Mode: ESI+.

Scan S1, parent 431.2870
Dominant (50-100%): m/z 86.096 [C5H12N+] / 72.081 [C4H10N+]
Major (20-50%): m/z 173.128 [C8H17N2O2+] / 201.123 [C9H17N2O3+] / 231.170 [C11H23N2O3+]
Minor (5-20%): m/z 101.071 [C4H9N2O+] / 74.060 [C3H8NO+] / 300.192 [C14H26N3O4+ (loss of C6H13NO2)] / 70.065 [C4H8N+] / 128.107 [C7H14NO+] / 84.044 [C4H6NO+] / 132.102 [C6H14NO2+] / 55.054 [C4H7+] / 245.185 [C12H25N2O3+ (loss of C8H14N2O3)] / 141.065 [C6H9N2O2+]
Trace (0-5%): m/z 300.158 / 187.071 [C7H11N2O4+] / 129.102 [C6H13N2O+] / 157.133 [C8H17N2O+] / 213.159 [C11H21N2O2+] / 159.076 / 56.050
Interpretation: Likely formula C20H38N4O6 ([M+H]+, ion C20H39N4O6+). Retention 4.2 min.

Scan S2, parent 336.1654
Dominant (50-100%): m/z 86.096 / 125.096 [C8H13O+] / 143.107 [C8H15O2+ (loss of C6H11NO6)]
Major (20-50%): m/z 120.081 / 166.086 [C9H12NO2+ (loss of C5H14O6)] / 81.070 [C6H9+] / 85.028 [C4H5O2+] / 223.107 / 319.139 [C14H23O8+ (loss of NH3)]
Minor (5-20%): m/z 107.086 [C8H11+] / 97.065 [C6H9O+] / 171.113 / 113.023 [C5H5O3+] / 115.075 [C6H11O2+] / 69.070 [C5H9+] / 141.018 [C6H5O4+ (loss of C8H21NO4)] / 123.080 [C8H11O+] / 111.044 [C6H7O2+] / 177.101 / 109.065 [C7H9O+] / 73.028 [C3H5O2+] / 59.049 [C3H7O+]
Interpretation: Ion formula C14H26NO8+; adduct and structure open. Retention 4.2 min.

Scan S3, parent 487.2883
Dominant (50-100%): m/z 86.096 [C5H12N+] / 186.087 [C7H12N3O3+] / 243.108 [C9H15N4O4+]
Major (20-50%): m/z 169.061 [C7H9N2O3+] / 356.192 [C15H26N5O5+ (loss of C6H13NO2)] / 158.092 [C6H12N3O2+] / 143.118 [C7H15N2O+]
Minor (5-20%): m/z 141.065 [C6H9N2O2+] / 171.113 [C8H15N2O2+] / 99.055 [C4H7N2O+] / 328.196 [C14H26N5O4+ (loss of C7H13NO3)] / 87.055 [C3H7N2O+] / 302.207 [C14H28N3O4+ (loss of C7H11N3O3)] / 184.072 [C7H10N3O3+] / 70.065 [C4H8N+] / 226.082 [C9H12N3O4+] / 113.071 [C5H9N2O+] / 138.066 [C6H8N3O+] / 132.102 [C6H14NO2+] / 487.286 [C21H39N6O7+ (precursor)] / 127.050 [C5H7N2O2+] / 84.081 [C5H10N+]
Interpretation: Likely formula C21H38N6O7 ([M+H]+, ion C21H39N6O7+). Retention 4.2 min.

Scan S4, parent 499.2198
Dominant (50-100%): m/z 120.081 [C8H10N+]
Major (20-50%): m/z 263.102 [C13H15N2O4+]
Minor (5-20%): m/z 166.086 [C9H12NO2+] / 237.123 [C12H17N2O3+] / 334.139 [C16H20N3O5+ (loss of C9H11NO2)] / 217.096 [C12H13N2O2+] / 235.108 [C12H15N2O3+]
Trace (0-5%): m/z 70.065 [C4H8N+] / 86.096 [C5H12N+] / 159.076
Interpretation: Likely formula C25H30N4O7 ([M+H]+, ion C25H31N4O7+). Likely class: Polypeptides. Retention 4.2 min.
Ranked candidates for C25H30N4O7 [M+H]+: CC(NC(=O)C(CC(=O)O)NC(=O)C(N)Cc1ccccc1)C(=O)NC(Cc1ccccc1)C(=O)O (in silico), p=0.21; not listed, p=0.79

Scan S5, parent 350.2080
Dominant (50-100%): m/z 120.081 [C8H10N+]
Major (20-50%): m/z 191.118 [C11H15N2O+ (loss of C7H13NO3)]
Minor (5-20%): m/z 219.113 [C12H15N2O2+ (loss of C6H13NO2)] / 86.096 [C5H12N+] / 199.096 [C10H15O4+ (loss of C8H13N3)] / 181.086 [C10H13O3+ (loss of C8H15N3O)] / 130.065 [C9H8N+] / 135.080 [C9H11O+] / 157.133 [C8H17N2O+ (loss of C10H11NO3)]
Trace (0-5%): m/z 279.170 [C15H23N2O3+ (loss of C3H5NO)] / 153.091 [C9H13O2+ (loss of C9H15N3O2)] / 315.144 / 132.102
Interpretation: Likely formula C18H27N3O4 ([M+H]+, ion C18H28N3O4+). Retention 4.3 min.
Ranked candidates for C18H27N3O4 [M+H]+: Ala-Phe-Leu, CC(C)CC(NC(=O)C(Cc1ccccc1)NC(=O)C(C)N)C(=O)O, p=0.08; Ala-Phe-Ile, CCC(C)C(NC(=O)C(Cc1ccccc1)NC(=O)C(C)N)C(=O)O, p=0.04; not listed, p=0.88

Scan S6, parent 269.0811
Dominant (50-100%): m/z 269.080 [C16H13O4+ (precursor)]
Minor (5-20%): m/z 226.062 [C14H10O3+•] / 254.057 [C15H10O4+•] / 167.106
Trace (0-5%): m/z 209.116 / 81.070 / 251.125 / 95.085 / 263.779 / 67.054 [C5H7+] / 109.065 / 105.070 [C8H9+ (loss of C8H4O4)] / 117.070 [C9H9+ (loss of C7H4O4)] / 56.054
Interpretation: Ion formula C16H13O4+; adduct and structure open. Retention 4.3 min.

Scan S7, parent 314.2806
Dominant (50-100%): m/z 142.123 [C8H16NO+ (loss of C9H20N2O)] / 314.280 [C17H36N3O2+ (precursor)]
Minor (5-20%): m/z 85.065 [C5H9O+] / 156.138 [C9H18NO+ (loss of C8H18N2O)] / 268.096 / 114.091 [C6H12NO+] / 57.070 [C4H9+]
Trace (0-5%): m/z 72.081 / 58.065
Interpretation: Likely formula C17H35N3O2 ([M+H]+, ion C17H36N3O2+). Retention 4.4 min.

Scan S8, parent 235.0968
Dominant (50-100%): m/z 141.054 [C7H9O3+ (loss of C6H6O)] / 95.049 [C6H7O+ (loss of C7H8O3)]
Major (20-50%): m/z 235.096 [C13H15O4+ (precursor)] / 123.044 [C7H7O2+ (loss of C6H8O2)] / 55.018 [C3H3O+ (loss of C10H12O3)] / 107.049 [C7H7O+ (loss of C6H8O3)] / 129.055 [C6H9O3+ (loss of C7H6O)] / 86.096
Minor (5-20%): m/z 67.054 [C5H7+ (loss of C8H8O4)]
Trace (0-5%): m/z 159.065 [C7H11O4+ (loss of C6H4)] / 111.044 [C6H7O2+ (loss of C7H8O2)] / 55.054 / 217.086 / 97.028 / 99.008
Interpretation: Formula only (level 4): ion C13H15O4+; adduct uncertain. Retention 4.4 min.

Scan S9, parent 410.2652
Dominant (50-100%): m/z 110.071 [C5H8N3+] / 410.264 [C21H36N3O5+ (precursor)]
Minor (5-20%): m/z 156.077 [C6H10N3O2+] / 364.259 [C20H34N3O3+ (loss of CH2O2)] / 83.060 [C4H7N2+] / 95.060 [C5H7N2+] / 86.096 [C5H12N+] / 217.136 / 81.070 [C6H9+] / 93.045 [C5H5N2+] / 67.054 [C5H7+] / 95.085 [C7H11+] / 245.132
Trace (0-5%): m/z 120.081 [C8H10N+] / 70.065 [C4H8N+] / 56.050 [C3H6N+] / 97.065 [C6H9O+] / 172.115 / 104.052 / 69.070 / 285.089 / 79.054
Interpretation: Likely formula C21H35N3O5 ([M+H]+, ion C21H36N3O5+). Likely class: Carboxylic acids and derivatives. Retention 4.5 min.
Ranked candidates for C21H35N3O5 [M+H]+: O=C(O)CCCCCCCCCCCCCC(=O)NC(Cc1cnc[nH]1)C(=O)O (in silico), p=0.20; not listed, p=0.80

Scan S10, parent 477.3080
Dominant (50-100%): m/z 72.081 [C4H10N+] / 86.096 [C5H12N+]
Major (20-50%): m/z 213.159 [C11H21N2O2+] / 265.154 [C14H21N2O3+] / 185.165 [C10H21N2O+]
Minor (5-20%): m/z 312.228 [C16H30N3O3+ (loss of C9H11NO2)] / 166.086 [C9H12NO2+] / 120.081 [C8H10N+] / 244.097 [C14H14NO3+] / 55.054 [C4H7+] / 352.150
Trace (0-5%): m/z 290.101 / 307.129 [C15H19N2O5+ (loss of C10H22N2)] / 171.149 / 69.070 / 477.301 [C25H41N4O5+ (precursor)]
Interpretation: Likely formula C25H40N4O5 ([M+H]+, ion C25H41N4O5+). Likely class: Polypeptides. Retention 4.6 min.
Ranked candidates for C25H40N4O5 [M+H]+: CCC(C)C(N)C(=O)NC(C(=O)NC(C(=O)NC(Cc1ccccc1)C(=O)O)C(C)C)C(C)C (in silico), p=0.19; CC(C)CC(N)C(=O)NC(C(=O)NC(C(=O)NC(Cc1ccccc1)C(=O)O)C(C)C)C(C)C (in silico), p=0.03; not listed, p=0.78

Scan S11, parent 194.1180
Dominant (50-100%): m/z 194.117 [C11H16NO2+ (precursor)]
Major (20-50%): m/z 138.128 [C9H16N+ (loss of C2O2)] / 135.044 [C8H7O2+ (loss of C3H9N)] / 124.112 [C8H14N+ (loss of C3H2O2)] / 55.054 [C4H7+ (loss of C7H9NO2)]
Minor (5-20%): m/z 97.101 [C7H13+ (loss of C4H3NO2)] / 166.122 [C10H16NO+ (loss of CO)] / 152.107 [C9H14NO+ (loss of C2H2O)] / 107.049 [C7H7O+ (loss of C4H9NO)] / 58.065 [C3H8N+ (loss of C8H8O2)] / 69.070 [C5H9+ (loss of C6H7NO2)] / 106.073 / 148.121 / 134.105 / 148.076 [C9H10NO+ (loss of C2H6O)] / 107.085 [C8H11+ (loss of C3H5NO2)] / 134.060 [C8H8NO+ (loss of C3H8O)]
Trace (0-5%): m/z 68.049 [C4H6N+ (loss of C7H10O2)] / 68.982 / 55.033
Interpretation: Ion formula C11H16NO2+; adduct and structure open. Retention 4.6 min.

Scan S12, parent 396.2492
Dominant (50-100%): m/z 396.249 [C20H34N3O5+ (precursor)] / 110.071 [C5H8N3+]
Minor (5-20%): m/z 350.243 [C19H32N3O3+ (loss of CH2O2)] / 156.077 [C6H10N3O2+] / 87.044 [C4H7O2+] / 95.060 [C5H7N2+] / 83.060 [C4H7N2+]
Trace (0-5%): m/z 112.087 [C5H10N3+] / 93.045 [C5H5N2+] / 97.065 [C6H9O+] / 69.070 [C5H9+] / 113.060 / 93.070
Interpretation: Likely formula C20H33N3O5 ([M+H]+, ion C20H34N3O5+). Likely class: Carboxylic acids and derivatives. Retention 4.6 min.
Ranked candidates for C20H33N3O5 [M+H]+: O=C(O)CCCCCCCCCCCCC(=O)NC(Cc1cnc[nH]1)C(=O)O (in silico), p=0.20; not listed, p=0.80

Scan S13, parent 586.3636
Dominant (50-100%): m/z 86.096 [C5H12N+] / 70.065 [C4H8N+] / 247.111
Major (20-50%): m/z 227.175 [C12H23N2O2+]
Minor (5-20%): m/z 199.180 [C11H23N2O+]
Trace (0-5%): m/z 340.260 [C18H34N3O3+] / 69.070 [C5H9+] / 360.194 / 84.081
Interpretation: Likely formula C28H51N5O6S ([M+H]+, ion C28H52N5O6S+). Likely class: Polypeptides. Retention 4.8 min.

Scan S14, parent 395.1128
Dominant (50-100%): m/z 107.049 [C7H7O+] / 349.106 [C21H17O5+ (loss of CH2O2)]
Major (20-50%): m/z 255.065 [C15H11O4+ (loss of C7H8O3)]
Minor (5-20%): m/z 147.044 [C9H7O2+] / 121.028 [C7H5O2+] / 79.054 [C6H7+] / 227.070 [C14H11O3+ (loss of C8H8O4)] / 377.102 [C22H17O6+ (loss of H2O)] / 243.065 [C14H11O4+ (loss of C8H8O3)] / 201.054 [C12H9O3+ (loss of C10H10O4)] / 67.054 [C5H7+] / 185.060 [C12H9O2+] / 213.055 [C13H9O3+ (loss of C9H10O4)] / 99.044 [C5H7O2+]
Trace (0-5%): m/z 97.065 [C6H9O+] / 271.122 / 81.070 [C6H9+] / 91.055 [C7H7+] / 131.086 [C10H11+] / 289.071 [C15H13O6+ (loss of C7H6O)] / 93.070 / 78.020
Interpretation: Ion formula C22H19O7+; adduct and structure open. Retention 4.8 min.

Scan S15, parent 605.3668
Dominant (50-100%): m/z 186.124 [C8H16N3O2+] / 86.096 [C5H12N+] / 72.081 [C4H10N+] / 214.118 [C9H16N3O3+] / 120.081 [C8H10N+] / 327.203 [C15H27N4O4+]
Major (20-50%): m/z 141.102 [C7H13N2O+] / 169.097 [C8H13N2O2+] / 127.087 [C6H11N2O+]
Minor (5-20%): m/z 261.159 [C15H21N2O2+] / 87.055 [C3H7N2O+] / 279.171 [C15H23N2O3+] / 474.269 [C24H36N5O5+ (loss of C6H13NO2)] / 392.253 [C21H34N3O4+] / 233.166
Trace (0-5%): m/z 70.065 [C4H8N+] / 195.149 [C11H19N2O+] / 198.989 / 98.023 [C4H4NO2+] / 200.246 / 99.061 / 70.029
Interpretation: Likely formula C30H48N6O7 ([M+H]+, ion C30H49N6O7+). Retention 4.9 min.

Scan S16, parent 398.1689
Dominant (50-100%): m/z 227.118 [C14H15N2O+ (loss of C7H9NO4)] / 255.112 [C15H15N2O2+ (loss of C6H9NO3)]
Major (20-50%): m/z 70.065 [C4H8N+] / 130.065 [C9H8N+] / 283.108 [C16H15N2O3+ (loss of C5H9NO2)]
Minor (5-20%): m/z 381.138 / 105.070 [C8H9+] / 297.115 / 345.117 / 398.169 [C21H24N3O5+ (precursor)] / 91.054 [C7H7+] / 209.108 [C14H13N2+ (loss of C7H11NO5)] / 158.060 [C10H8NO+] / 167.071 [C9H11O3+]
Trace (0-5%): m/z 107.085 [C8H11+] / 176.071 [C10H10NO2+] / 93.070 [C7H9+] / 203.106 [C13H15O2+ (loss of C8H9N3O3)] / 129.070 [C10H9+] / 87.044 / 373.070 / 69.070
Interpretation: Likely formula C21H23N3O5 ([M+H]+, ion C21H24N3O5+). Likely class: Carboxylic acids and derivatives. Retention 4.9 min.

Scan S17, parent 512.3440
Dominant (50-100%): m/z 70.065 [C4H8N+] / 229.154 [C11H21N2O3+] / 86.096 [C5H12N+]
Minor (5-20%): m/z 143.118 [C7H15N2O+] / 171.113 [C8H15N2O2+]
Trace (0-5%): m/z 342.238 / 284.196
Interpretation: Likely formula C25H45N5O6 ([M+H]+, ion C25H46N5O6+). Retention 4.9 min.

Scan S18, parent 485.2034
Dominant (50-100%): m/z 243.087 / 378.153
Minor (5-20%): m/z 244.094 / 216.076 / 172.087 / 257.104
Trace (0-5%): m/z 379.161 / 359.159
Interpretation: No confident match or formula. Retention 5.0 min.

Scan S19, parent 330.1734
Dominant (50-100%): m/z 107.086 [C8H11+] / 205.158 [C14H21O+ (loss of C2H7NO3S)] / 149.132 [C11H17+ (loss of C5H11NO4S)]
Major (20-50%): m/z 95.085 [C7H11+] / 121.101 [C9H13+] / 93.070 [C7H9+] / 81.070 [C6H9+] / 109.101 [C8H13+] / 126.022 [C2H8NO3S+] / 187.148 [C14H19+ (loss of C2H9NO4S)]
Minor (5-20%): m/z 67.054 [C5H7+] / 208.064 [C7H14NO4S+ (loss of C9H14)] / 69.070 [C5H9+] / 330.173 [C16H28NO4S+ (precursor)] / 177.164 [C13H21+ (loss of C3H7NO4S)] / 145.101 [C11H13+ (loss of C5H15NO4S)] / 105.070 [C8H9+] / 147.117 [C11H15+ (loss of C5H13NO4S)] / 149.096 [C10H13O+ (loss of C6H15NO3S)] / 55.054 [C4H7+] / 163.111 [C11H15O+ (loss of C5H13NO3S)] / 79.054 [C6H7+]
Interpretation: Ion C16H28NO4S+; neutral C16H27NO4S, RDBE 4; structure open. Retention 5.0 min.

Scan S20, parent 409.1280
Dominant (50-100%): m/z 107.049 [C7H7O+]
Major (20-50%): m/z 363.121 [C22H19O5+ (loss of CH2O2)] / 257.080 [C15H13O4+ (loss of C8H8O3)]
Minor (5-20%): m/z 269.080 [C16H13O4+ (loss of C7H8O3)] / 285.075 [C16H13O5+ (loss of C7H8O2)] / 229.086 [C14H13O3+ (loss of C9H8O4)] / 256.073 [C15H12O4+•] / 79.054 [C6H7+] / 179.034 [C9H7O4+] / 391.117 [C23H19O6+ (loss of H2O)] / 233.131 [C18H17+ (loss of C5H4O7)] / 303.085 [C16H15O6+ (loss of C7H6O)] / 271.060 [C15H11O5+ (loss of C8H10O2)] / 163.039 [C9H7O3+] / 91.054 [C7H7+] / 241.050 [C14H9O4+ (loss of C9H12O3)]
Trace (0-5%): m/z 297.078 / 121.028 [C7H5O2+] / 156.102 / 241.084 / 95.049 / 153.055
Interpretation: Likely formula C23H20O7 ([M+H]+, ion C23H21O7+). Retention 5.2 min.

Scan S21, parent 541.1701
Dominant (50-100%): m/z 165.018 [C8H5O4+] / 285.075 [C16H13O5+]
Major (20-50%): m/z 273.075 [C15H13O5+] / 183.029 [C8H7O5+]
Minor (5-20%): m/z 107.049 [C7H7O+] / 153.018 [C7H5O4+] / 379.116 [C22H19O6+ (loss of C6H10O5)] / 147.044 [C9H7O2+]
Trace (0-5%): m/z 179.034 / 121.065 / 85.028 / 259.061
Interpretation: Likely formula C28H28O11 ([M+H]+, ion C28H29O11+). Likely class: Flavonoids. Retention 5.3 min.

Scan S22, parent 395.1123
Dominant (50-100%): m/z 107.049 [C7H7O+]
Major (20-50%): m/z 165.018 [C8H5O4+] / 271.120
Minor (5-20%): m/z 255.065 [C15H11O4+ (loss of C7H8O3)] / 259.059 [C14H11O5+ (loss of C8H8O2)] / 395.112 [C22H19O7+ (precursor)] / 272.128 / 183.029 [C8H7O5+] / 243.064 [C14H11O4+ (loss of C8H8O3)] / 301.069 [C16H13O6+ (loss of C6H6O)] / 349.107 [C21H17O5+ (loss of CH2O2)] / 377.102 [C22H17O6+ (loss of H2O)] / 79.054 [C6H7+] / 226.122 / 271.059 [C15H11O5+ (loss of C7H8O2)] / 212.106 / 149.024 [C8H5O3+]
Trace (0-5%): m/z 105.070 [C8H9+] / 139.039 [C7H7O3+] / 242.057 / 124.076 / 215.070
Interpretation: Likely formula C22H18O7 ([M+H]+, ion C22H19O7+). Likely class: Diarylheptanoids. Retention 5.3 min.
Ranked candidates for C22H18O7 [M+H]+: O=C1c2c(O)cc(O)c(Cc3cccc(O)c3)c2OC(c2ccc(O)cc2)C1O, p=0.28; not listed, p=0.72

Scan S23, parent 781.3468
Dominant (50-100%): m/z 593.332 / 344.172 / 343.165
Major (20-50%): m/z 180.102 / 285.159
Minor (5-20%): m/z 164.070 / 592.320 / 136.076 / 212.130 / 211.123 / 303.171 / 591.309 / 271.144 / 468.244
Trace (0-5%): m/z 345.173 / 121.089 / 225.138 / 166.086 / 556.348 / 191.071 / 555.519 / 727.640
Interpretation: No confident match or formula. Retention 5.5 min.

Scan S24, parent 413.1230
Dominant (50-100%): m/z 107.049 [C7H7O+] / 413.122 [C22H21O8+ (precursor)] / 125.023 [C6H5O3+]
Major (20-50%): m/z 183.065 [C9H11O4+] / 121.028 [C7H5O2+] / 97.028 [C5H5O2+] / 168.102
Minor (5-20%): m/z 293.186 / 289.106 [C16H17O5+ (loss of C6H4O3)] / 195.065 [C10H11O4+] / 108.081 / 150.091 / 275.175 / 301.107 [C17H17O5+ (loss of C5H4O3)] / 141.054 [C7H9O3+] / 265.070 [C13H13O6+ (loss of C9H8O2)] / 272.127 / 177.054 [C10H9O3+] / 395.197 / 271.120 / 165.055 [C9H9O3+]
Trace (0-5%): m/z 138.091
Interpretation: Likely formula C22H20O8 ([M+H]+, ion C22H21O8+). Retention 5.6 min.

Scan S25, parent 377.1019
Dominant (50-100%): m/z 377.101 [C22H17O6+ (precursor)] / 283.060 [C16H11O5+ (loss of C6H6O)]
Minor (5-20%): m/z 271.060 [C15H11O5+ (loss of C7H6O)] / 79.018 [C5H3O+] / 213.054 [C13H9O3+ (loss of C9H8O3)] / 121.028 [C7H5O2+]
Trace (0-5%): m/z 145.028
Interpretation: Likely formula C22H16O6 ([M+H]+, ion C22H17O6+). Retention 5.6 min.
Ranked candidates for C22H16O6 [M+H]+: O=c1cc(-c2ccc(O)cc2)oc2c(Cc3ccccc3O)c(O)cc(O)c12 (in silico), p=0.08; O=c1cc(-c2ccc(O)cc2)oc2c(Cc3ccc(O)cc3)c(O)cc(O)c12, p=0.05; not listed, p=0.87

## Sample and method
Sample origin: Mus musculus
Instrument: Q Exactive
Study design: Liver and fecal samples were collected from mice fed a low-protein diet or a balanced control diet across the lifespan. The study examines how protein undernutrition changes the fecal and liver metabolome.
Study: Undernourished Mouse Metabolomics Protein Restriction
